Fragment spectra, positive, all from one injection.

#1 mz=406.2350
{"ms2": [[84.0809, 5, "C5H10N+"], [86.0966, 35, "C5H12N+"], [100.0758, 8, "C5H10NO+"], [112.1122, 21, "C7H14N+"], [120.0811, 9, "C8H10N+"], [126.1279, 7, "C8H16N+"], [127.0867, 7, "C6H11N2O+"], [147.0442, 4, "C9H7O2+"], [169.1337, 43, "C9H17N2O+"], [170.1374, 4], [197.1316, 8, "C15H17+"], [213.1600, 100, "C11H21N2O2+"], [214.1632, 15], [241.1548, 18, "C12H21N2O3+"]]}
-> Likely formula C21H31N3O5 ([M+H]+, ion C21H32N3O5+). Retention 176 s.

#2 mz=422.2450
{"ms2": [[131.0492, 30, "C9H7O+"], [147.0442, 91, "C9H7O2+"], [148.0475, 10], [188.1071, 100, "C12H14NO+"], [189.1106, 15], [203.1179, 15, "C12H15N2O+"], [204.1022, 41, "C12H14NO2+"], [205.1336, 12, "C12H17N2O+"], [259.1800, 24, "C16H23N2O+"], [274.1911, 10, "C16H24N3O+"], [276.2068, 57, "C16H26N3O+"], [277.2104, 12], [405.2168, 8, "C25H29N2O3+"], [422.2441, 66, "C25H32N3O3+ (precursor)"]]}
-> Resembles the [M+H]+ spectrum of Dicoumaroyl Spermidine (O=C(C=Cc1ccc(O)cc1)NCCCCNCCCNC(=O)C=Cc1ccc(O)cc1, m/z 438.2387); the precursor differs by -O. Likely C25H31N3O3, observed as [M+H]+. The scaffold is a hypothesis. Retention 177 s.

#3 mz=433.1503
{"ms2": [[107.0492, 29, "C7H7O+"], [125.0597, 9, "C7H9O2+"], [147.0443, 10, "C9H7O2+"], [167.0704, 100, "C9H11O3+"], [168.0741, 11], [177.0549, 17, "C10H9O3+"], [181.0497, 59, "C9H9O4+"], [201.0547, 23, "C12H9O3+"], [205.0862, 12, "C12H13O3+"], [209.0810, 11, "C11H13O4+"], [233.0811, 32, "C13H13O4+"], [387.1444, 31, "C21H23O7+"], [388.1473, 13], [415.1401, 13, "C22H23O8+"]]}
-> Likely formula C22H24O9 ([M+H]+, ion C22H25O9+). Retention 180 s.
Possible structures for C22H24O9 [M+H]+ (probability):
COc1cc(CC2C(=O)OCC2C(=O)c2cc(OC)c(O)c(OC)c2)cc(OC)c1O (in silico): 8%
COc1cc(C2OC(=O)C3C(c4cc(OC)c(O)c(OC)c4)OCC23)cc(OC)c1O (in silico): 4%
COc1cc(CC2COC(=O)C2C(=O)c2cc(OC)c(O)c(OC)c2)cc(OC)c1O (in silico): 3%
other: 85%

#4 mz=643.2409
{"ms2": [[131.0494, 14, "C9H7O+"], [147.0442, 27, "C9H7O2+"], [162.0572, 18], [163.0755, 14, "C10H11O2+"], [167.0706, 47, "C9H11O3+"], [177.0549, 26, "C10H9O3+"], [181.0497, 100, "C9H9O4+"], [191.0704, 90, "C11H11O3+"], [192.0765, 11], [204.1019, 18], [207.0662, 12, "C11H11O4+"], [225.0792, 11], [233.0842, 11], [263.0915, 14, "C14H15O5+"]]}
-> Likely formula C33H38O13 ([M+H]+, ion C33H39O13+). Retention 184 s.

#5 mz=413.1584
{"ms2": [[86.0973, 1], [127.0406, 1], [131.0858, 3, "C10H11+"], [145.0301, 1], [147.0442, 2, "C9H7O2+"], [167.0727, 1], [177.0548, 2, "C10H9O3+"], [187.0395, 1, "C11H7O3+"], [202.0601, 27, "C10H11NaO3+•"], [203.0679, 5, "C10H12NaO3+"], [211.1119, 2, "C15H15O+"], [229.1264, 1], [344.1323, 2], [413.1575, 100, "C21H26NaO7+ (precursor)"]]}
-> Likely formula C21H26O7 ([M+Na]+, ion C21H26NaO7+). Retention 185 s.

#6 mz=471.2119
{"ms2": [[103.0401, 9, "C4H7O3+"], [119.0506, 9], [145.0283, 20, "C9H5O2+"], [147.0442, 25, "C9H7O2+"], [175.0392, 35, "C10H7O3+"], [177.0548, 79, "C10H9O3+"], [178.0609, 10], [207.0654, 100, "C11H11O4+"], [208.0720, 12, "C11H12O4+•"], [231.1416, 6], [248.1320, 6], [265.1544, 28, "C14H21N2O3+"], [295.1643, 15, "C15H23N2O4+"], [447.3557, 6]]}
-> Likely formula C25H30N2O7 ([M+H]+, ion C25H31N2O7+). Retention 190 s.
Possible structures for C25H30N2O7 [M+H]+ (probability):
COc1cc(C=CC(=O)NCCCCNC(=O)C=Cc2cc(OC)c(O)c(OC)c2)ccc1O (in silico): 16%
COc1cc(C=CC(=O)N(CCCCN)C(=O)C=Cc2cc(OC)c(O)c(OC)c2)ccc1O (in silico): 3%
other: 81%

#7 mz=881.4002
{"ms2": [[145.0286, 16, "C9H5O2+"], [146.0603, 8, "C9H8NO+"], [147.0440, 4, "C9H7O2+"], [162.0552, 12, "C9H8NO2+"], [177.0548, 100, "C10H9O3+"], [178.0583, 11], [207.0652, 6], [248.1279, 5, "C14H18NO3+"], [265.1545, 40, "C14H21N2O3+"], [266.1580, 6], [441.2020, 21, "C24H29N2O6+"], [442.2061, 8], [463.1845, 21], [464.1876, 5]]}
-> Composition C48H57N4O12+; not identified further. Retention 192 s.
Possible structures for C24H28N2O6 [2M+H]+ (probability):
Diferuloyl putrescine, COc1cc(C=CC(=O)NCCCCNC(=O)C=Cc2ccc(O)c(OC)c2)ccc1O: 30%
other: 70%

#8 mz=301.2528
{"ms2": [[121.1027, 20], [135.1171, 25, "C10H15+"], [147.1170, 38, "C11H15+"], [159.1171, 26, "C12H15+"], [161.1328, 38, "C12H17+"], [165.1277, 28, "C11H17O+"], [173.1330, 24, "C13H17+"], [175.1508, 23], [177.0549, 20], [215.0706, 34], [257.2263, 21, "C19H29+"], [283.2418, 100, "C21H31+"], [284.2457, 26], [301.2521, 31, "C21H33O+ (precursor)"]]}
-> Composition C21H33O+; not identified further. Retention 197 s.

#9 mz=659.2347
{"ms2": [[167.0704, 12, "C9H11O3+"], [181.0496, 100, "C9H9O4+"], [182.0529, 10], [207.0652, 5, "C11H11O4+"], [217.0860, 4, "C13H13O3+"], [221.0810, 7, "C12H13O4+"], [233.0808, 12, "C13H13O4+"], [235.0965, 12, "C13H15O4+"], [261.0759, 4, "C14H13O5+"], [279.0857, 11, "C14H15O6+"], [353.1020, 5, "C20H17O6+"], [385.1284, 7, "C21H21O7+"], [415.1390, 22, "C22H23O8+"], [416.1430, 8]]}
-> Likely formula C33H38O14 ([M+H]+, ion C33H39O14+). Likely class: Furanoid lignans. Retention 202 s.

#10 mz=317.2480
{"ms2": [[83.0500, 5, "C5H7O+"], [95.0865, 7, "C7H11+"], [97.0649, 94, "C6H9O+"], [107.0862, 5, "C8H11+"], [109.0294, 11, "C6H5O2+"], [109.0648, 81, "C7H9O+"], [109.1019, 5, "C8H13+"], [121.1022, 6, "C9H13+"], [123.0817, 5], [146.0603, 20], [177.1290, 5], [281.2299, 16], [299.2416, 13], [317.2477, 100, "C21H33O2+ (precursor)"]]}
-> Likely formula C21H32O2 ([M+H]+, ion C21H33O2+). Retention 205 s.
Possible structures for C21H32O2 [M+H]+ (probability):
20-hydroxypregn-4-en-3-one, CC(O)C1CCC2C3CCC4=CC(=O)CCC4(C)C3CCC12C: 5%
Calusterone, CC1CC2=CC(=O)CCC2(C)C2CCC3(C)C(CCC3(C)O)C12: 5%
other: 90%

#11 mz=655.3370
{"ms2": [[85.0286, 32, "C4H5O2+"], [97.0650, 47, "C6H9O+"], [109.0650, 45, "C7H9O+"], [127.0403, 14], [141.0184, 25, "C6H5O4+"], [145.0517, 14], [147.0458, 16], [149.1347, 20], [177.0552, 28, "C10H9O3+"], [281.2261, 27, "C21H29+"], [299.2367, 98, "C21H31O+"], [300.2397, 35], [317.2476, 100, "C21H33O2+"], [318.2505, 27]]}
-> Likely formula C33H50O13 ([M+H]+, ion C33H51O13+). Likely class: Steroids and steroid derivatives. Retention 206 s.

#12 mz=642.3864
{"ms2": [[85.0285, 19, "C4H5O2+"], [103.0390, 27, "C4H7O3+"], [127.0390, 31, "C6H7O3+"], [145.0496, 19, "C6H9O4+"], [147.1169, 13, "C11H15+"], [159.1170, 15, "C12H15+"], [161.1326, 15, "C12H17+"], [163.0603, 20, "C6H11O5+"], [175.1483, 12, "C13H19+"], [187.1481, 18, "C14H19+"], [257.2262, 13, "C19H29+"], [283.2416, 100, "C21H31+"], [284.2451, 25], [301.2523, 17, "C21H33O+"]]}
-> Likely formula C33H52O11 ([M+NH4]+, ion C33H56NO11+). Likely class: Steroids and steroid derivatives. Retention 230 s.

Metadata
Organism or sample type: Zea mays
Instrument: Q-Exactive
Preparation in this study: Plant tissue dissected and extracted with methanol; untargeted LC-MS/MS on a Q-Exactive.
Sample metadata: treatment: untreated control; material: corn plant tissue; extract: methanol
Dataset: Corn-Bacillus Interaction V
Keywords: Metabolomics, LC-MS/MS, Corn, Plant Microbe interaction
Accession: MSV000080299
